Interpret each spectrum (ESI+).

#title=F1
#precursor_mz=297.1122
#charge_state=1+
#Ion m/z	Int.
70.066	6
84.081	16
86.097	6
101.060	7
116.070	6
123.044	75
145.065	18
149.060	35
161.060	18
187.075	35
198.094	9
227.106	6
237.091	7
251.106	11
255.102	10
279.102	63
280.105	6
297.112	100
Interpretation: Precursor ion composition C18H17O4+; no structure assigned. Retention time: 2.7 min.
Fragment ions: 101.060 C5H9O2+ | 123.044 C7H7O2+ | 145.065 C10H9O+ | 149.060 C9H9O2+ | 161.060 C10H9O2+ | 187.075 C12H11O2+ | 227.106 C15H15O2+ (loss of C3H2O2) | 237.091 C16H13O2+ (loss of C2H4O2) | 251.106 C17H15O2+ (loss of CH2O2) | 255.102 C16H15O3+ (loss of C2H2O) | 279.102 C18H15O3+ (loss of H2O) | 297.112 C18H17O4+ precursor

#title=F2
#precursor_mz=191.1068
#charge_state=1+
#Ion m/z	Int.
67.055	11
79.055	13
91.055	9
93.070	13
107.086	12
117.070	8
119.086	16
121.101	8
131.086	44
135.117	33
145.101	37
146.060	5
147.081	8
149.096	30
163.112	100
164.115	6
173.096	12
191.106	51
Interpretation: The ion is C12H15O2+. Retention time: 2.7 min.
Fragment ions: 67.055 C5H7+ | 79.055 C6H7+ | 91.055 C7H7+ | 93.070 C7H9+ (loss of C5H6O2) | 107.086 C8H11+ (loss of C4H4O2) | 117.070 C9H9+ (loss of C3H6O2) | 119.086 C9H11+ (loss of C3H4O2) | 121.101 C9H13+ (loss of C3H2O2) | 131.086 C10H11+ (loss of C2H4O2) | 135.117 C10H15+ (loss of C2O2) | 145.101 C11H13+ (loss of CH2O2) | 147.081 C10H11O+ (loss of C2H4O) | 149.096 C10H13O+ (loss of C2H2O) | 163.112 C11H15O+ (loss of CO) | 173.096 C12H13O+ (loss of H2O) | 191.106 C12H15O2+ precursor

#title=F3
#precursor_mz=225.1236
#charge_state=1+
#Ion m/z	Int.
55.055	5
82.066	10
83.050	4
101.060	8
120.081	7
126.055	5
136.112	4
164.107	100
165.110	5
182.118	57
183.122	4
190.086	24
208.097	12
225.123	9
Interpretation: C11H17N2O3+; most likely C11H16N2O3 as [M+H]+. No structure assigned. Retention time: 2.7 min.
Fragment ions: 55.055 C4H7+ | 82.066 C5H8N+ | 83.050 C5H7O+ | 101.060 C5H9O2+ | 120.081 C8H10N+ | 126.055 C6H8NO2+ (loss of C5H9NO) | 136.112 C9H14N+ (loss of C2H3NO3) | 164.107 C10H14NO+ (loss of CH3NO2) | 182.118 C10H16NO2+ (loss of HNCO) | 190.086 C11H12NO2+ (loss of H2O + NH3) | 208.097 C11H14NO3+ (loss of NH3) | 225.123 C11H17N2O3+ precursor

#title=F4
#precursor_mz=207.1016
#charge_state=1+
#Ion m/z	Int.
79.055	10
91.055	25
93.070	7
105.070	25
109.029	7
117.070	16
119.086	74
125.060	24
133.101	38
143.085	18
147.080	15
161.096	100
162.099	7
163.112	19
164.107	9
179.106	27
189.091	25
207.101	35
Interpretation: The ion is C12H15O3+. Retention time: 2.7 min.
Fragment ions: 79.055 C6H7+ | 91.055 C7H7+ | 93.070 C7H9+ | 105.070 C8H9+ | 109.029 C6H5O2+ (loss of C6H10O) | 117.070 C9H9+ (loss of C3H6O3) | 119.086 C9H11+ (loss of C3H4O3) | 125.060 C7H9O2+ (loss of C5H6O) | 133.101 C10H13+ (loss of C2H2O3) | 143.085 C11H11+ (loss of CH2O2 + H2O) | 147.080 C10H11O+ (loss of C2H4O2) | 161.096 C11H13O+ (loss of CH2O2) | 163.112 C11H15O+ (loss of CO2) | 179.106 C11H15O2+ (loss of CO) | 189.091 C12H13O2+ (loss of H2O) | 207.101 C12H15O3+ precursor

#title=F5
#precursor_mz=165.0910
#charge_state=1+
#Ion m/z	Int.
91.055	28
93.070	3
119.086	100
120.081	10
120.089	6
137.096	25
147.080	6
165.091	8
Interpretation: The ion is C10H13O2+. Retention time: 2.7 min.
Fragment ions: 91.055 C7H7+ (loss of C3H6O2) | 119.086 C9H11+ (loss of CH2O2) | 137.096 C9H13O+ (loss of CO) | 147.080 C10H11O+ (loss of H2O) | 165.091 C10H13O2+ precursor

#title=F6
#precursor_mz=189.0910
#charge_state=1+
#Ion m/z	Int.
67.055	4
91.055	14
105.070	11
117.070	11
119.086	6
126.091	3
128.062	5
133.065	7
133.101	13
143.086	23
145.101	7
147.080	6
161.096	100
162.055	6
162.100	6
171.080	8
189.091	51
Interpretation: The ion is C12H13O2+. Possibly an in-source product of F4. Retention time: 2.7 min.
Fragment ions: 91.055 C7H7+ (loss of C5H6O2) | 105.070 C8H9+ (loss of C4H4O2) | 117.070 C9H9+ (loss of C3H4O2) | 119.086 C9H11+ (loss of C3H2O2) | 133.065 C9H9O+ (loss of C3H4O) | 133.101 C10H13+ (loss of C2O2) | 143.086 C11H11+ (loss of CH2O2) | 145.101 C11H13+ (loss of CO2) | 147.080 C10H11O+ (loss of C2H2O) | 161.096 C11H13O+ (loss of CO) | 171.080 C12H11O+ (loss of H2O) | 189.091 C12H13O2+ precursor

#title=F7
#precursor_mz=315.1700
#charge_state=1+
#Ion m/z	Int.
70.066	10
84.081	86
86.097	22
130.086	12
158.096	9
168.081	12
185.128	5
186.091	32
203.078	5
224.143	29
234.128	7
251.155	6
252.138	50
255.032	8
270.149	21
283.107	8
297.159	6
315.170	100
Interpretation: The ion is C18H23N2O3+. Retention time: 2.7 min.
Fragment ions: 70.066 C4H8N+ | 84.081 C5H10N+ | 86.097 C5H12N+ | 130.086 C6H12NO2+ | 158.096 C11H12N+ | 168.081 C12H10N+ | 185.128 C9H17N2O2+ | 186.091 C12H12NO+ | 224.143 C16H18N+ (loss of C2H5NO3) | 234.128 C17H16N+ (loss of CH7NO3) | 251.155 C17H19N2+ (loss of CH2O2 + H2O) | 252.138 C17H18NO+ (loss of CH5NO2) | 270.149 C17H20NO2+ (loss of CH3NO) | 315.170 C18H23N2O3+ precursor

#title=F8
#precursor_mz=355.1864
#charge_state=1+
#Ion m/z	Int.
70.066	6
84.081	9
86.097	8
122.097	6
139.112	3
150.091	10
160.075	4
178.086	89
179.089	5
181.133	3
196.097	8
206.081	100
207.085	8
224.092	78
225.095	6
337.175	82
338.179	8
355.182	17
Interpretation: Ion formula probably C17H27N2O6+. Retention time: 2.8 min.
Fragment ions: 70.066 C4H8N+ | 84.081 C5H10N+ | 86.097 C5H12N+ | 122.097 C8H12N+ | 150.091 C9H12NO+ | 178.086 C10H12NO2+ | 196.097 C10H14NO3+ | 206.081 C11H12NO3+ | 224.092 C11H14NO4+ | 337.175 C17H25N2O5+ (loss of H2O)

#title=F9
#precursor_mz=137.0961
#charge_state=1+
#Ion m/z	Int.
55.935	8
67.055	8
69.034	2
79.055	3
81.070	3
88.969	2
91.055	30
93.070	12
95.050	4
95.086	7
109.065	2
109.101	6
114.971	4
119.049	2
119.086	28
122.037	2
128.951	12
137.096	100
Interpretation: The ion is C9H13O+. May be an in-source fragment of F5. Retention time: 2.8 min.
Fragment ions: 67.055 C5H7+ (loss of C4H6O) | 69.034 C4H5O+ (loss of C5H8) | 79.055 C6H7+ (loss of C3H6O) | 81.070 C6H9+ (loss of C3H4O) | 91.055 C7H7+ (loss of C2H6O) | 93.070 C7H9+ (loss of C2H4O) | 95.050 C6H7O+ (loss of C3H6) | 95.086 C7H11+ (loss of C2H2O) | 109.065 C7H9O+ (loss of C2H4) | 109.101 C8H13+ (loss of CO) | 119.086 C9H11+ (loss of H2O) | 137.096 C9H13O+ precursor

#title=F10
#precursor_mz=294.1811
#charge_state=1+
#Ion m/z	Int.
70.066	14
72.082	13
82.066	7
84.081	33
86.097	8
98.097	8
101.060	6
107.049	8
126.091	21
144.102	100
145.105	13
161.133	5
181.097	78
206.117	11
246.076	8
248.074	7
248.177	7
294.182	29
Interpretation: Ion formula probably C15H24N3O3+. Class: Carboxylic acids and derivatives. Retention time: 2.8 min.
Fragment ions: 70.066 C4H8N+ | 72.082 C4H10N+ | 82.066 C5H8N+ | 84.081 C5H10N+ | 86.097 C5H12N+ | 98.097 C6H12N+ | 101.060 C5H9O2+ | 107.049 C7H7O+ | 126.091 C7H12NO+ | 144.102 C7H14NO2+ | 161.133 C12H17+ | 181.097 C9H13N2O2+ | 206.117 C12H16NO2+ (loss of C3H8N2O) | 248.177 C14H22N3O+ (loss of CH2O2) | 294.182 C15H24N3O3+ precursor

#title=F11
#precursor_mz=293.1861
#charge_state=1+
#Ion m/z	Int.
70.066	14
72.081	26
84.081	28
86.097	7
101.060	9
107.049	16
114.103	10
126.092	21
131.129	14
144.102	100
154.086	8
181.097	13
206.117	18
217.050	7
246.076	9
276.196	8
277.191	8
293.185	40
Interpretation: Best formula C16H24N2O3 as [M+H]+; not identified further. Retention time: 2.8 min.
Fragment ions: 70.066 C4H8N+ | 72.081 C4H10N+ | 84.081 C5H10N+ | 86.097 C5H12N+ | 101.060 C5H9O2+ | 107.049 C7H7O+ | 126.092 C7H12NO+ | 144.102 C7H14NO2+ | 154.086 C8H12NO2+ | 181.097 C9H13N2O2+ | 206.117 C12H16NO2+ (loss of C4H9NO) | 293.185 C16H25N2O3+ precursor

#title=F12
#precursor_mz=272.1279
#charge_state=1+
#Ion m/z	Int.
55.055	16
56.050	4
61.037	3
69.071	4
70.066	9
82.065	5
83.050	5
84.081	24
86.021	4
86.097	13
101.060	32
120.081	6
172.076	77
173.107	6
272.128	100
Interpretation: The ion is C16H18NO3+. Retention time: 2.8 min.
Fragment ions: 55.055 C4H7+ | 56.050 C3H6N+ | 69.071 C5H9+ | 70.066 C4H8N+ | 82.065 C5H8N+ | 83.050 C5H7O+ | 84.081 C5H10N+ | 86.097 C5H12N+ | 101.060 C5H9O2+ | 120.081 C8H10N+ | 172.076 C11H10NO+ | 272.128 C16H18NO3+ precursor

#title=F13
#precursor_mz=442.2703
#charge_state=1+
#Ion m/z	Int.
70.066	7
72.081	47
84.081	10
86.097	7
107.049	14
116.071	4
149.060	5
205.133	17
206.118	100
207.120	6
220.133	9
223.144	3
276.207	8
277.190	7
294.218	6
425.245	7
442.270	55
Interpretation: C25H36N3O4+; most likely C25H35N3O4 as [M+H]+. No structure assigned. Retention time: 2.8 min.
Fragment ions: 70.066 C4H8N+ | 72.081 C4H10N+ | 84.081 C5H10N+ | 86.097 C5H12N+ | 107.049 C7H7O+ | 149.060 C9H9O2+ | 205.133 C12H17N2O+ | 206.118 C12H16NO2+ | 220.133 C13H18NO2+ | 276.207 C16H26N3O+ | 277.190 C16H25N2O2+ | 294.218 C16H28N3O2+ | 425.245 C25H33N2O4+ (loss of NH3) | 442.270 C25H36N3O4+ precursor
Ranked candidates for C25H35N3O4 [M+H]+: NCCCCN(CCCNC(=O)CCc1ccc(O)cc1)C(=O)CCc1ccc(O)cc1 (in silico), p=0.17 | O=C(CCc1ccc(O)cc1)NCCCCNCCCNC(=O)CCc1ccc(O)cc1 (in silico), p=0.03 | none of these, p=0.80

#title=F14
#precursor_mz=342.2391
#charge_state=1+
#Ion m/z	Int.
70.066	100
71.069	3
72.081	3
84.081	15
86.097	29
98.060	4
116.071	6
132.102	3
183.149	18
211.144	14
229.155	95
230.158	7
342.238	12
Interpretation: C17H31N3O4, seen as [M+H]+. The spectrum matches diprotin A, CCC(C)C(N)C(=O)N1CCCC1C(=O)NC(C(=O)O)C(C)CC (MSI level 2). Isomers are not excluded. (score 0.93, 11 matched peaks). Retention time: 2.8 min.
Fragment ions: 70.066 C4H8N+ | 72.081 C4H10N+ | 84.081 C5H10N+ | 86.097 C5H12N+ | 98.060 C5H8NO+ | 116.071 C5H10NO2+ | 132.102 C6H14NO2+ | 183.149 C10H19N2O+ | 211.144 C11H19N2O2+ | 229.155 C11H21N2O3+ | 342.238 C17H32N3O4+ precursor

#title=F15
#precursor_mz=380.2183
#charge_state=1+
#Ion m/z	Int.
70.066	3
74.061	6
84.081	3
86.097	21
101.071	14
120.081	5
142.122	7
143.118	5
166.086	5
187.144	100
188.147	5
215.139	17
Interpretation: C19H30N3O5+; most likely C19H29N3O5 as [M+H]+. No structure assigned. Retention time: 2.9 min.
Fragment ions: 74.061 C3H8NO+ | 86.097 C5H12N+ | 101.071 C4H9N2O+ | 120.081 C8H10N+ | 142.122 C8H16NO+ | 143.118 C7H15N2O+ | 166.086 C9H12NO2+ | 187.144 C9H19N2O2+ | 215.139 C10H19N2O3+
Ranked candidates for C19H29N3O5 [M+H]+: Thr-Ile-Phe, CCC(C)C(NC(=O)C(N)C(C)O)C(=O)NC(Cc1ccccc1)C(=O)O, p=0.44 | Thr-Leu-Phe, CC(C)CC(NC(=O)C(N)C(C)O)C(=O)NC(Cc1ccccc1)C(=O)O, p=0.07 | none of these, p=0.49

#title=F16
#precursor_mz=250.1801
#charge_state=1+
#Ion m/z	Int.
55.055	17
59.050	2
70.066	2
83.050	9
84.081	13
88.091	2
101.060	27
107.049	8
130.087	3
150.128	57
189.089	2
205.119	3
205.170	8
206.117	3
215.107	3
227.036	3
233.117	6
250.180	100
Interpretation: The ion is C15H24NO2+. Retention time: 2.9 min.
Fragment ions: 55.055 C4H7+ | 59.050 C3H7O+ | 70.066 C4H8N+ | 83.050 C5H7O+ | 84.081 C5H10N+ | 101.060 C5H9O2+ | 107.049 C7H7O+ | 130.087 C6H12NO2+ | 150.128 C10H16N+ | 206.117 C12H16NO2+ (loss of C3H8) | 250.180 C15H24NO2+ precursor

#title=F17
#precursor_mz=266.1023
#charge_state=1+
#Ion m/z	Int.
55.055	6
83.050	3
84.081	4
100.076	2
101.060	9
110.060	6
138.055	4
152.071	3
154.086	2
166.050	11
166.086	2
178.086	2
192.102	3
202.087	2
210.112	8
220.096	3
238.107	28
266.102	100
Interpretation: The ion is C13H16NO5+. Retention time: 2.9 min.
Fragment ions: 55.055 C4H7+ | 83.050 C5H7O+ | 84.081 C5H10N+ | 100.076 C5H10NO+ | 101.060 C5H9O2+ | 110.060 C6H8NO+ | 138.055 C7H8NO2+ | 152.071 C8H10NO2+ | 154.086 C8H12NO2+ | 166.050 C8H8NO3+ | 166.086 C9H12NO2+ | 178.086 C10H12NO2+ (loss of C3H4O3) | 192.102 C11H14NO2+ (loss of C2H2O3) | 202.087 C12H12NO2+ (loss of CH2O2 + H2O) | 210.112 C11H16NO3+ (loss of C2O2) | 220.096 C12H14NO3+ (loss of CH2O2) | 238.107 C12H16NO4+ (loss of CO) | 266.102 C13H16NO5+ precursor

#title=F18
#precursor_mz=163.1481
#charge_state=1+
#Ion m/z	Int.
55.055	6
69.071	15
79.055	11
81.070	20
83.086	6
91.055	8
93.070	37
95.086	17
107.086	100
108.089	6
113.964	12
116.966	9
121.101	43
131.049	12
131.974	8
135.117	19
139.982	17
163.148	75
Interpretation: The ion is C12H19+. Retention time: 2.9 min.
Fragment ions: 55.055 C4H7+ | 69.071 C5H9+ (loss of C7H10) | 79.055 C6H7+ (loss of C6H12) | 81.070 C6H9+ (loss of C6H10) | 83.086 C6H11+ (loss of C6H8) | 91.055 C7H7+ (loss of C5H12) | 93.070 C7H9+ (loss of C5H10) | 95.086 C7H11+ (loss of C5H8) | 107.086 C8H11+ (loss of C4H8) | 121.101 C9H13+ (loss of C3H6) | 135.117 C10H15+ (loss of C2H4) | 163.148 C12H19+ precursor

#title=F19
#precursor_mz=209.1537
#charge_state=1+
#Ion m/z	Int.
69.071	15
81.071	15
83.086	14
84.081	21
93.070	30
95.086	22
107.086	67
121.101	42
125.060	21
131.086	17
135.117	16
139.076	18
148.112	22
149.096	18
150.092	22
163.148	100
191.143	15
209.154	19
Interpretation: Level 4: C13H21O2+. Retention time: 2.9 min.
Fragment ions: 69.071 C5H9+ | 81.071 C6H9+ | 83.086 C6H11+ | 93.070 C7H9+ | 95.086 C7H11+ | 107.086 C8H11+ | 121.101 C9H13+ (loss of C4H8O2) | 125.060 C7H9O2+ (loss of C6H12) | 131.086 C10H11+ (loss of C3H10O2) | 135.117 C10H15+ (loss of C3H6O2) | 139.076 C8H11O2+ (loss of C5H10) | 149.096 C10H13O+ (loss of C3H8O) | 163.148 C12H19+ (loss of CH2O2) | 191.143 C13H19O+ (loss of H2O) | 209.154 C13H21O2+ precursor

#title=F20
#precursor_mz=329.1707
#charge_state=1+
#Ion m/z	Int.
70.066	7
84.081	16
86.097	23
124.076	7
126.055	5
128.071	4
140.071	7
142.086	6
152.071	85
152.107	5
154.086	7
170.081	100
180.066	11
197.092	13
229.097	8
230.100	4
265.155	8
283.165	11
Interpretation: C15H25N2O6+; most likely C15H24N2O6 as [M+H]+. No structure assigned. Class: Carboxylic acids and derivatives. Retention time: 2.9 min.
Fragment ions: 70.066 C4H8N+ | 84.081 C5H10N+ | 86.097 C5H12N+ | 124.076 C7H10NO+ | 126.055 C6H8NO2+ | 128.071 C6H10NO2+ | 140.071 C7H10NO2+ | 142.086 C7H12NO2+ | 152.071 C8H10NO2+ | 152.107 C9H14NO+ | 154.086 C8H12NO2+ | 170.081 C8H12NO3+ | 180.066 C9H10NO3+ | 197.092 C9H13N2O3+ | 229.097 C13H13N2O2+ | 265.155 C14H21N2O3+ (loss of CH2O2 + H2O) | 283.165 C14H23N2O4+ (loss of CH2O2)

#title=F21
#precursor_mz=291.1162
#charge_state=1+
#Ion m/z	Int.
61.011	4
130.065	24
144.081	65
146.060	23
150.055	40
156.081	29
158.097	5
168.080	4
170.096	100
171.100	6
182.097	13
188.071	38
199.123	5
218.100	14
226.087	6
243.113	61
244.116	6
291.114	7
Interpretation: C15H19N2O2S+; most likely C15H18N2O2S as [M+H]+. No structure assigned. Retention time: 2.9 min.
Fragment ions: 130.065 C9H8N+ | 144.081 C10H10N+ | 146.060 C9H8NO+ | 150.055 C8H8NO2+ | 156.081 C11H10N+ | 158.097 C11H12N+ | 168.080 C12H10N+ | 170.096 C12H12N+ | 182.097 C13H12N+ | 188.071 C11H10NO2+ | 199.123 C13H15N2+ (loss of C2H4O2S) | 218.100 C13H16NS+ (loss of C2H3NO2) | 226.087 C14H12NO2+ (loss of CH7NS) | 243.113 C14H15N2O2+ (loss of CH4S) | 291.114 C15H19N2O2S+ precursor
Ranked candidates for C15H18N2O2S [M+H]+: CSCCC1NC(C(=O)O)Cc2c1[nH]c1ccccc21 (in silico), p=0.19 | none of these, p=0.81

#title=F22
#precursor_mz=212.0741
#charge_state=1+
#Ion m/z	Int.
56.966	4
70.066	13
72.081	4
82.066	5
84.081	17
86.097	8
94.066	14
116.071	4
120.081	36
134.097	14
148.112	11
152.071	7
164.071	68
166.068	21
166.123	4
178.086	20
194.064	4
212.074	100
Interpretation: Ion formula probably C10H14NO2S+. Retention time: 3.0 min.
Fragment ions: 70.066 C4H8N+ | 72.081 C4H10N+ | 82.066 C5H8N+ | 84.081 C5H10N+ | 94.066 C6H8N+ | 116.071 C5H10NO2+ (loss of C5H4S) | 120.081 C8H10N+ (loss of C2H4O2S) | 134.097 C9H12N+ (loss of CH2O2S) | 148.112 C10H14N+ (loss of O2S) | 152.071 C8H10NO2+ (loss of C2H4S) | 164.071 C9H10NO2+ (loss of CH4S) | 166.068 C9H12NS+ (loss of CH2O2) | 178.086 C10H12NO2+ (loss of H2S) | 194.064 C10H12NOS+ (loss of H2O) | 212.074 C10H14NO2S+ precursor

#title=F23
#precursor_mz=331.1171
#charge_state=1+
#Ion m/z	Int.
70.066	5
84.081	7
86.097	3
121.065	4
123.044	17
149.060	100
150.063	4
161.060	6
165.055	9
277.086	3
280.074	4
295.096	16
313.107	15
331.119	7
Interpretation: C18H19O6+; most likely C18H18O6 as [M+H]+. No structure assigned. Retention time: 3.0 min.
Fragment ions: 123.044 C7H7O2+ | 149.060 C9H9O2+ | 161.060 C10H9O2+ | 165.055 C9H9O3+ | 295.096 C18H15O4+ (loss of 2 H2O) | 313.107 C18H17O5+ (loss of H2O) | 331.119 C18H19O6+ precursor
Ranked candidates for C18H18O6 [M+H]+: 3,4-bis[(3,4-dihydroxyphenyl)methyl]oxolan-2-one, O=C1OCC(Cc2ccc(O)c(O)c2)C1Cc1ccc(O)c(O)c1, p=0.13 | O=C1OCC(Cc2cc(O)cc(O)c2)C1Cc1cc(O)cc(O)c1 (in silico), p=0.06 | none of these, p=0.81

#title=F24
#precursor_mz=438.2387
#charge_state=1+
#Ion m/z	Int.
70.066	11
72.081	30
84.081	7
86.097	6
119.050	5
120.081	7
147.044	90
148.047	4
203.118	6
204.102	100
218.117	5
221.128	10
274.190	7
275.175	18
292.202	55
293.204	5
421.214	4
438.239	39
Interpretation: Level 3: C25H31N3O4 | [M+H]+ | Dicoumaroyl Spermidine or isomer | C(=CC(=O)NCCCNCCCCNC(=O)C=Cc1ccc(O)cc1)c1ccc(O)cc1. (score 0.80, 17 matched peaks). Retention time: 3.0 min.
Fragment ions: 72.081 C4H10N+ | 119.050 C8H7O+ | 147.044 C9H7O2+ | 203.118 C12H15N2O+ | 204.102 C12H14NO2+ | 221.128 C12H17N2O2+ | 275.175 C16H23N2O2+ | 292.202 C16H26N3O2+ | 438.239 C25H32N3O4+ precursor

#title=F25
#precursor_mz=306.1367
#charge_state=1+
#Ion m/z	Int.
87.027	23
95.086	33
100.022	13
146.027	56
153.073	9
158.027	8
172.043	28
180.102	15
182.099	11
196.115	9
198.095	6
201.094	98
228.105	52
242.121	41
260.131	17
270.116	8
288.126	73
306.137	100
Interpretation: C13H24NO5S+; most likely C13H23NO5S as [M+H]+. No structure assigned. Class: Carboxylic acids and derivatives. Retention time: 3.1 min.
Fragment ions: 87.027 C4H7S+ | 95.086 C7H11+ | 100.022 C4H6NS+ | 146.027 C5H8NO2S+ | 153.073 C9H13S+ | 158.027 C6H8NO2S+ | 172.043 C7H10NO2S+ | 180.102 C10H14NO2+ | 182.099 C10H16NS+ | 196.115 C11H18NS+ | 198.095 C10H16NOS+ | 201.094 C10H17O2S+ | 228.105 C11H18NO2S+ (loss of C2H6O3) | 242.121 C12H20NO2S+ (loss of CH2O2 + H2O) | 260.131 C12H22NO3S+ (loss of CH2O2) | 270.116 C13H20NO3S+ (loss of 2 H2O) | 288.126 C13H22NO4S+ (loss of H2O) | 306.137 C13H24NO5S+ precursor

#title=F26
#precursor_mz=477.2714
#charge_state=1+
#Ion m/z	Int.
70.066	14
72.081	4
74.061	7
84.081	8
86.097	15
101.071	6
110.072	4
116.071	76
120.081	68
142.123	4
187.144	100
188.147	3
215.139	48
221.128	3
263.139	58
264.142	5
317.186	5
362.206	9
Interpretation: C24H37N4O6+; most likely C24H36N4O6 as [M+H]+. No structure assigned. Class: Polypeptides. Retention time: 3.1 min.
Fragment ions: 70.066 C4H8N+ | 74.061 C3H8NO+ | 84.081 C5H10N+ | 86.097 C5H12N+ | 101.071 C4H9N2O+ | 110.072 C5H8N3+ | 116.071 C5H10NO2+ | 120.081 C8H10N+ | 187.144 C9H19N2O2+ | 215.139 C10H19N2O3+ | 263.139 C14H19N2O3+ | 317.186 C18H25N2O3+
Ranked candidates for C24H36N4O6 [M+H]+: CCC(C)C(NC(=O)C(N)C(C)O)C(=O)NC(Cc1ccccc1)C(=O)N1CCCC1C(=O)O (in silico), p=0.19 | CC(C)CC(NC(=O)C(N)C(C)O)C(=O)NC(Cc1ccccc1)C(=O)N1CCCC1C(=O)O (in silico), p=0.03 | none of these, p=0.78

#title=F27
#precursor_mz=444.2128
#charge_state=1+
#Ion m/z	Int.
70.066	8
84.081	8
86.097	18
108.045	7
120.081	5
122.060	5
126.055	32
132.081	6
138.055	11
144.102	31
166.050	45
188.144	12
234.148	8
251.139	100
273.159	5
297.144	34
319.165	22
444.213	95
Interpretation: C23H30N3O6+; most likely C23H29N3O6 as [M+H]+. No structure assigned. Class: Carboxylic acids and derivatives. Retention time: 3.1 min.
Fragment ions: 70.066 C4H8N+ | 84.081 C5H10N+ | 86.097 C5H12N+ | 108.045 C6H6NO+ | 120.081 C8H10N+ | 122.060 C7H8NO+ | 126.055 C6H8NO2+ | 132.081 C9H10N+ | 138.055 C7H8NO2+ | 144.102 C7H14NO2+ | 166.050 C8H8NO3+ | 188.144 C13H18N+ | 234.148 C14H20NO2+ | 251.139 C13H19N2O3+ | 273.159 C16H21N2O2+ | 297.144 C14H21N2O5+ | 319.165 C17H23N2O4+ | 444.213 C23H30N3O6+ precursor

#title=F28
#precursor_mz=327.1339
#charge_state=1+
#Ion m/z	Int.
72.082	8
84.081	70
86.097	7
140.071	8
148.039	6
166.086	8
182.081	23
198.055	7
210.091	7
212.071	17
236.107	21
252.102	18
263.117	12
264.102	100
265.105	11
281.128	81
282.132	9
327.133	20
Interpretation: C18H19N2O4+; most likely C18H18N2O4 as [M+H]+. No structure assigned. Retention time: 3.2 min.
Fragment ions: 72.082 C4H10N+ | 84.081 C5H10N+ | 86.097 C5H12N+ | 140.071 C7H10NO2+ | 148.039 C8H6NO2+ | 166.086 C9H12NO2+ | 182.081 C9H12NO3+ | 198.055 C12H8NO2+ | 210.091 C14H12NO+ | 212.071 C13H10NO2+ | 236.107 C16H14NO+ (loss of C2H5NO3) | 252.102 C16H14NO2+ (loss of C2H5NO2) | 264.102 C17H14NO2+ (loss of CH5NO2) | 281.128 C17H17N2O2+ (loss of CH2O2) | 327.133 C18H19N2O4+ precursor
Ranked candidates for C18H18N2O4 [M+H]+: NC(CCCCN1C(=O)c2cccc3cccc(c23)C1=O)C(=O)O (in silico), p=0.18 | none of these, p=0.82

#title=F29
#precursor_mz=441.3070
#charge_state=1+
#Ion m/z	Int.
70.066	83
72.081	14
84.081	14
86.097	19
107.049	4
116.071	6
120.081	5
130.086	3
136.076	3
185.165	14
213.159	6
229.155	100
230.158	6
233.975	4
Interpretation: C22H41N4O5+; most likely C22H40N4O5 as [M+H]+. No structure assigned. Retention time: 3.2 min.
Fragment ions: 70.066 C4H8N+ | 72.081 C4H10N+ | 84.081 C5H10N+ | 86.097 C5H12N+ | 107.049 C7H7O+ | 116.071 C5H10NO2+ | 120.081 C8H10N+ | 185.165 C10H21N2O+ | 213.159 C11H21N2O2+ | 229.155 C11H21N2O3+

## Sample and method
Species: Rattus norvegicus
MS platform: Q Exactive
Preparation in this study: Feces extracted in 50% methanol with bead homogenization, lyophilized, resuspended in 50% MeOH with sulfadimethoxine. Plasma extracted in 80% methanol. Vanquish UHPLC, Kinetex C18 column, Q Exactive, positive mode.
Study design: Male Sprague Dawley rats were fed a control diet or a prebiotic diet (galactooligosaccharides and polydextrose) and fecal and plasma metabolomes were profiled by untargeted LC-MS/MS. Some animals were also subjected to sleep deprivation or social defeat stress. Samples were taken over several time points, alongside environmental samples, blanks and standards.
Latitude and longitude as deposited: 42.06 N, 87.67 W
Time: time point 1
Extract: methanol-water methanol-water (1:1)
Material: feces
Strain: Sprague Dawley
Method: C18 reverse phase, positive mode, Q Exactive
Treatment: control diet
Study: ONR Primary - Stool and Plasma
